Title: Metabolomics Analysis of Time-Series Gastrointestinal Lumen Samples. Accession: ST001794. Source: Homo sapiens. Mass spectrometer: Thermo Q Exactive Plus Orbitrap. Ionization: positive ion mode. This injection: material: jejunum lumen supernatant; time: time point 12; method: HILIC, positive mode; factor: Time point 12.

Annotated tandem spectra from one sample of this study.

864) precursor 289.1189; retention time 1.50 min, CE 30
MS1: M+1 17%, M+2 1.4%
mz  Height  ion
148.0760  15  C9H10NO+
162.0918  23  C10H12NO+
172.0760  15
187.0870  96  C11H11N2O+
188.0715  31  C11H10NO2+
189.1027  21  C11H13N2O+
190.0866  30  C11H12NO2+ (C4H5NO2 lost)
202.0863  12
211.0866  8
212.0721  11
216.0897  78  C12H12N2O2+•
217.0977  371  C12H13N2O2+ (C3H4O2 lost)
225.1026  8
226.0863  11
227.1190  8
229.0979  52  C13H13N2O2+ (C2H4O2 lost)
230.0817  31  C13H12NO3+ (C2H5NO lost)
243.1142  31  C14H15N2O2+ (CH2O2 lost)
247.1080  32  C13H15N2O3+ (C2H2O lost)
253.0979  12
254.0816  14
271.1087  49  C15H15N2O3+ (H2O lost)
272.0928  18  C15H14NO4+ (NH3 lost)
289.1190  999  precursor
What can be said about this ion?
The ion is C15H17N2O4+.

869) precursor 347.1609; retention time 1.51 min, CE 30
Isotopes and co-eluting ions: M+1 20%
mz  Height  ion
227.1183  52  C14H15N2O+
228.1020  46  C14H14NO2+
255.1134  377  C15H15N2O2+ (C3H8O3 lost)
256.0977  45  C15H14NO3+ (C3H9NO2 lost)
269.1295  31
273.1241  747  C15H17N2O3+ (C3H6O2 lost)
274.1080  169  C15H16NO4+ (C3H7NO lost)
287.1393  126  C16H19N2O3+ (C2H4O2 lost)
288.1230  49  C16H18NO4+ (C2H5NO lost)
297.1242  167  C17H17N2O3+ (CH6O2 lost)
315.1346  846  C17H19N2O4+ (CH4O lost)
329.1507  234  C18H21N2O4+ (H2O lost)
347.1611  999  precursor
Best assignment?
The ion is C18H23N2O5+.

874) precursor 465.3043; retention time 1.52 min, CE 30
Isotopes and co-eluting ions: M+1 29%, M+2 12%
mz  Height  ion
69.0701  82  C5H9+
81.0701  227  C6H9+
83.0857  121  C6H11+
93.0701  75  C7H9+
95.0857  291  C7H11+
107.0859  118  C8H11+
109.1014  238  C8H13+
119.0859  83  C9H11+
121.1015  134  C9H13+
123.1170  92  C9H15+
133.1014  114  C10H13+
135.1171  166  C10H15+
147.1171  159  C11H15+
149.1328  120  C11H17+
161.1329  136  C12H17+
175.1485  116  C13H19+
189.1642  153  C14H21+
201.1643  107  C15H21+
203.1798  198  C15H23+
215.1800  300  C16H23+
217.1957  83  C16H25+
229.1956  105  C17H25+
243.2114  104  C18H27+
257.2272  77  C19H29+
367.3370  121  C27H43+ (H2O4S lost)
383.2257  93  C21H35O4S+ (C6H10 lost)
385.3467  73  C27H45O+ (SO3 lost)
465.3041  999  precursor
Annotation?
The ion is C27H45O4S+. Class: Steroids and steroid derivatives.

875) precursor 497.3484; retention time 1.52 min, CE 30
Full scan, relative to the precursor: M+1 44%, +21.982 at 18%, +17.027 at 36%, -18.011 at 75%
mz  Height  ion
55.0546  342  C4H7+
67.0544  363  C5H7+
69.0700  301  C5H9+
81.0701  990  C6H9+
83.0854  228  C6H11+
85.0647  316  C5H9O+
93.0704  420  C7H9+
95.0858  999  C7H11+
99.0806  799  C6H11O+
101.0599  305  C5H9O2+
107.0854  292  C8H11+
109.1013  339  C8H13+
111.0443  297  C6H7O2+
119.0855  326  C9H11+
121.1011  386  C9H13+
133.1011  250  C10H13+
135.1169  301  C10H15+
145.1012  279  C11H13+
147.1173  237  C11H15+
149.0967  242  C10H13O+
161.1329  318  C12H17+
185.1333  248  C14H17+
221.1536  327  C14H21O2+
399.3257  410  C27H43O2+ (CH6O5 lost)
425.3048  250
443.3152  718
461.3273  569  C28H45O5+ (2 H2O lost)
479.3374  259  C28H47O6+ (H2O lost)
What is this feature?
Ion formula probably C28H49O7+. This ion alone may not settle the call.

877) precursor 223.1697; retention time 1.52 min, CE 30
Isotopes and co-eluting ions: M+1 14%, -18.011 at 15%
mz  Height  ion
67.0545  440  C5H7+
79.0545  207  C6H7+
81.0700  804  C6H9+
83.0859  169  C6H11+
93.0701  452  C7H9+
95.0857  999  C7H11+
97.0651  173  C6H9O+
107.0857  522  C8H11+
109.1013  475  C8H13+
111.0807  158  C7H11O+
119.0861  128  C9H11+
121.1015  433  C9H13+
123.0808  137  C8H11O+
123.1170  137  C9H15+
131.0858  258
133.1016  163  C10H13+ (C4H10O2 lost)
135.0811  185  C9H11O+ (C5H12O lost)
135.1174  155  C10H15+ (C4H8O2 lost)
145.1019  277  C11H13+ (C3H10O2 lost)
147.1172  529  C11H15+ (C3H8O2 lost)
149.0966  209  C10H13O+ (C4H10O lost)
159.1177  128  C12H15+ (C2H8O2 lost)
163.1129  149  C11H15O+ (C3H8O lost)
163.1484  548  C12H19+ (C2H4O2 lost)
187.1486  642  C14H19+ (2 H2O lost)
205.1235  160
205.1593  523  C14H21O+ (H2O lost)
223.1697  894  precursor
Best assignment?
The ion is C14H23O2+.

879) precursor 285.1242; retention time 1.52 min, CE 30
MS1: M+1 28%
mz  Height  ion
198.0918  59  C13H12NO+ (C3H5NO2 lost)
215.1187  41  C13H15N2O+ (C3H2O2 lost)
226.0857  156
228.0897  262  C13H12N2O2+•
238.1103  93
239.1181  71  C15H15N2O+ (CH2O2 lost)
242.1038  58
243.1134  999  C14H15N2O2+ (C2H2O lost)
257.1289  55  C15H17N2O2+ (CO lost)
267.1128  88  C16H15N2O2+ (H2O lost)
285.1248  568  precursor
Annotation?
Likely formula C16H16N2O3 ([M+H]+, ion C16H17N2O3+).

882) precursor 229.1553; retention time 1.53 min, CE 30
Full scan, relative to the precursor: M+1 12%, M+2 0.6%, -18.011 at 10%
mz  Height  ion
61.0399  40
81.0700  24
93.0701  91  C7H9+
107.0857  538  C8H11+
109.1013  49  C8H13+
123.1170  999  C9H15+
133.1014  116  C10H13+ (CH8N2O3 lost)
151.1120  279  C10H15O+ (CH6N2O2 lost)
168.1387  25
169.1226  281  C10H17O2+ (CH4N2O lost)
193.1341  22
211.1447  51  C11H19N2O2+ (H2O lost)
What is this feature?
Likely formula C11H20N2O3 ([M+H]+, ion C11H21N2O3+).

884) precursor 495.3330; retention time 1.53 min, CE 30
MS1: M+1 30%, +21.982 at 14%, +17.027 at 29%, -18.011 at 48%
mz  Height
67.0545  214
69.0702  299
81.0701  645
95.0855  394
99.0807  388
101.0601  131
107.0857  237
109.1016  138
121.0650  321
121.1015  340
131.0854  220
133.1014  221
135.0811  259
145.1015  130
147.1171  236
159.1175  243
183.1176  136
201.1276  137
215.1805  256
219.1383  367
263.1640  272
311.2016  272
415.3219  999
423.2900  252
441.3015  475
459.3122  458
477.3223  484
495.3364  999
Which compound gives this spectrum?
No annotation.

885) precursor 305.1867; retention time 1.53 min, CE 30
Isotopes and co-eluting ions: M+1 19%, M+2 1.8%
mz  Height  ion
83.0857  39
126.0916  68  C7H12NO+
138.0917  23
180.1023  999  C10H14NO2+
Best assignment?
Ion C17H25N2O3+; neutral C17H24N2O3, RDBE 7; structure open.

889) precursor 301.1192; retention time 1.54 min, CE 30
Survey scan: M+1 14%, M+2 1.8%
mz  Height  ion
180.1021  56  C10H14NO2+
210.0917  28
213.1021  33
226.0736  27
227.0826  28
227.1185  119  C14H15N2O+ (C2H2O3 lost)
240.0891  58
241.0978  312  C14H13N2O2+ (C2H4O2 lost)
255.1134  999  C15H15N2O2+ (CH2O2 lost)
257.1296  28
273.1594  27
283.1084  548  C16H15N2O3+ (H2O lost)
301.1184  232  precursor
Best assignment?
The ion is C16H17N2O4+.

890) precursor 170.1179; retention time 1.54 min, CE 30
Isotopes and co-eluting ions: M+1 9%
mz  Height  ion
55.0182  56  C3H3O+
55.0546  310  C4H7+
57.0702  102  C4H9+
58.0654  37
67.0545  233  C5H7+
69.0337  96  C4H5O+
69.0701  49  C5H9+
72.0447  30
79.0544  263  C6H7+ (C3H9NO2 lost)
81.0700  118  C6H9+ (C3H7NO2 lost)
83.0857  622  C6H11+ (C3H5NO2 lost)
86.0603  123  C4H8NO+ (C5H8O lost)
93.0700  173  C7H9+ (C2H7NO2 lost)
97.1014  995  C7H13+ (C2H3NO2 lost)
100.0760  70  C5H10NO+ (C4H6O lost)
100.1123  118  C6H14N+ (C3H2O2 lost)
107.0858  857  C8H11+ (CH5NO2 lost)
108.0892  49
109.1015  112  C8H13+ (CH3NO2 lost)
111.0806  44  C7H11O+ (C2H5NO lost)
117.0698  35
124.1123  420  C8H14N+ (CH2O2 lost)
125.0964  999  C8H13O+ (CH3NO lost)
135.0807  448  C9H11O+ (H2O + NH3 lost)
142.1230  437  C8H16NO+ (CO lost)
152.1070  85  C9H14NO+ (H2O lost)
153.0913  232  C9H13O2+ (NH3 lost)
170.1178  851  precursor
Identity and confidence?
The ion is C9H16NO2+.

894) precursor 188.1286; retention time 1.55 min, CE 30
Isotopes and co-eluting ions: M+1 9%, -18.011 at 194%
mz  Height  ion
67.0545  38
79.0544  29
83.0857  83  C6H11+
93.0700  28
97.1014  177  C7H13+ (C2H5NO3 lost)
107.0858  196  C8H11+ (CH7NO3 lost)
109.1015  20
124.1123  73  C8H14N+ (CH2O2 + H2O lost)
125.0964  279  C8H13O+ (CH5NO2 lost)
135.0807  161  C9H11O+ (2 H2O + NH3 lost)
142.1230  187  C8H16NO+ (CH2O2 lost)
152.1072  51  C9H14NO+ (2 H2O lost)
153.0914  182  C9H13O2+ (H2O + NH3 lost)
170.0561  23
170.1179  999  C9H16NO2+ (H2O lost)
171.1024  31
What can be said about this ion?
The ion is C9H18NO3+.

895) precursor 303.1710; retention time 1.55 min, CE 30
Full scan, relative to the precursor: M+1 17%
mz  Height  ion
124.0760  196  C7H10NO+
180.1023  999  C10H14NO2+
257.1291  41  C15H17N2O2+ (C2H6O lost)
285.1242  27
303.1712  72  precursor
Identity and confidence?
Ion formula probably C17H23N2O3+.

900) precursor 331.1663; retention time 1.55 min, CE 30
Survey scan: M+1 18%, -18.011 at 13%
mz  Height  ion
226.1093  21
227.1182  21
239.1176  40  C15H15N2O+ (C3H8O3 lost)
240.1252  37
257.1295  45  C15H17N2O2+ (C3H6O2 lost)
271.1440  44  C16H19N2O2+ (C2H4O2 lost)
283.1085  27
284.1114  219
298.1299  23
299.1395  999  C17H19N2O3+ (CH4O lost)
300.1439  47
301.1550  24
313.1553  232  C18H21N2O3+ (H2O lost)
331.1652  90  precursor
Annotation?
Likely formula C18H22N2O4 ([M+H]+, ion C18H23N2O4+).
Chance of each structure for C18H22N2O4 [M+H]+: CCC1=C(C)C(=Cc2[nH]c(C=O)c(CCC(=O)OC)c2C)NC1=O 0.06; CCC1=C(C)C(=O)NC1=Cc1[nH]c(C=O)c(CCC(=O)OC)c1C 0.05; C=CC1=C(C)C(=O)NC1=Cc1[nH]c(COC)c(CCC(=O)O)c1C 0.04; not listed 0.85

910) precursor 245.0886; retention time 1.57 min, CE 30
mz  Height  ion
56.0497  41  C3H6N+
58.0291  23
100.0396  176  C4H6NO2+
138.0300  22
170.0563  999  C6H8N3O3+ (C2H5NO2 lost)
171.0412  152  C6H7N2O4+ (C2H6N2O lost)
188.0673  575  C6H10N3O4+ (C2H3NO lost)
218.8988  20
Best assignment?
Likely formula C8H12N4O5 ([M+H]+, ion C8H13N4O5+). Class: Carboxylic acids and derivatives.

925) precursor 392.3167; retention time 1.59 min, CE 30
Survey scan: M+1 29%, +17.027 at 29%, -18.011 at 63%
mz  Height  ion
56.0272  32
59.0375  32
94.9292  42
100.0758  52  C5H10NO+
135.1172  47  C10H15+
149.0237  211  C8H5O3+
150.0266  75
194.8696  43
203.1423  40
215.1806  64  C16H23+
260.3165  34
321.2584  200  C24H33+ (H9NO3 lost)
339.2674  344
356.2953  999  C24H38NO+ (2 H2O lost)
Best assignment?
Likely formula C24H41NO3 ([M+H]+, ion C24H42NO3+). Class: Steroids and steroid derivatives.
Chance of each structure for C24H41NO3 [M+H]+: CC(CCC(N)=O)C1CCC2C3CCC4CC(O)CCC4(C)C3CC(O)C12C 0.48; CC(CCC(N)=O)C1CCC2C3C(O)CC4CC(O)CCC4(C)C3CCC12C 0.08; not listed 0.44

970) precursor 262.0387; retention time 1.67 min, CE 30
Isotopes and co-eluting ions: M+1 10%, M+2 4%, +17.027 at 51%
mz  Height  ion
108.0446  437  C6H6NO+
140.0710  95  C7H10NO2+
150.0554  38
167.0580  38
181.0741  21
182.0816  999  C9H12NO3+ (SO3 lost)
262.0387  195  precursor
What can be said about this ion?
The ion is C9H12NO6S+. Class: Organic sulfuric acids and derivatives.

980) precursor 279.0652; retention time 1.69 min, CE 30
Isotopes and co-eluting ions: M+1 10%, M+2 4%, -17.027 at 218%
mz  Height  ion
108.0447  153  C6H6NO+
140.0708  40  C7H10NO2+
149.0239  65  C8H5O3+
182.0816  999  C9H12NO3+ (H3NO3S lost)
262.0386  751  C9H12NO6S+ (NH3 lost)
Annotation?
Likely formula C9H11NO6S ([M+NH4]+, ion C9H15N2O6S+). Class: Organic sulfuric acids and derivatives.
Chance of each structure for C9H11NO6S [M+NH4]+: (4-acetamido-2-methoxyphenyl) hydrogen sulfate, COc1cc(NC(C)=O)ccc1OS(=O)(=O)O 0.21; COc1ccc(NC(C)=O)cc1OS(=O)(=O)O (in silico) 0.09; 2-methoxyacetaminophen sulfate, COc1cc(OS(=O)(=O)O)ccc1NC(C)=O 0.04; not listed 0.66

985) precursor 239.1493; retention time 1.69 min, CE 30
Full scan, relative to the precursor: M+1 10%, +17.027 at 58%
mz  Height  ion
89.0599  999  C4H9O2+
107.0708  41  C4H11O3+
133.0863  421  C6H13O3+
151.0967  44  C6H15O4+ (C4H8O2 lost)
177.1129  41  C8H17O4+ (C2H6O2 lost)
195.1237  27
239.1498  125  precursor
What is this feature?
The ion is C10H23O6+.

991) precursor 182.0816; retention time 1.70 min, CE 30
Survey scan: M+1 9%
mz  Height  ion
108.0446  999  C6H6NO+ (C3H6O2 lost)
140.0710  206  C7H10NO2+ (C2H2O lost)
150.0555  58  C8H8NO2+ (CH4O lost)
182.0816  758  precursor
Identity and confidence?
The ion is C9H12NO3+.

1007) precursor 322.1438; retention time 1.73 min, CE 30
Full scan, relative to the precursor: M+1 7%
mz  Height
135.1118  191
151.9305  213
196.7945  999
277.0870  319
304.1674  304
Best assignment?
Unassigned.

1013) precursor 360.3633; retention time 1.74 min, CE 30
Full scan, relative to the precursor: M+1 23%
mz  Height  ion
58.0655  121  C3H8N+
90.0864  9
91.0544  306  C7H7+
119.0858  11
136.1121  12
268.3005  200  C18H38N+ (C7H8 lost)
360.3632  999  precursor
Which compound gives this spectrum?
Cetalkonium, CCCCCCCCCCCCCCCC[N+](C)(C)Cc1ccccc1 or a close isomer (C25H46N, [M]+). Class: Benzene and substituted derivatives.
Chance of each structure for C25H46N [M]+: Cetalkonium, CCCCCCCCCCCCCCCC[N+](C)(C)Cc1ccccc1 0.97; not listed 0.03
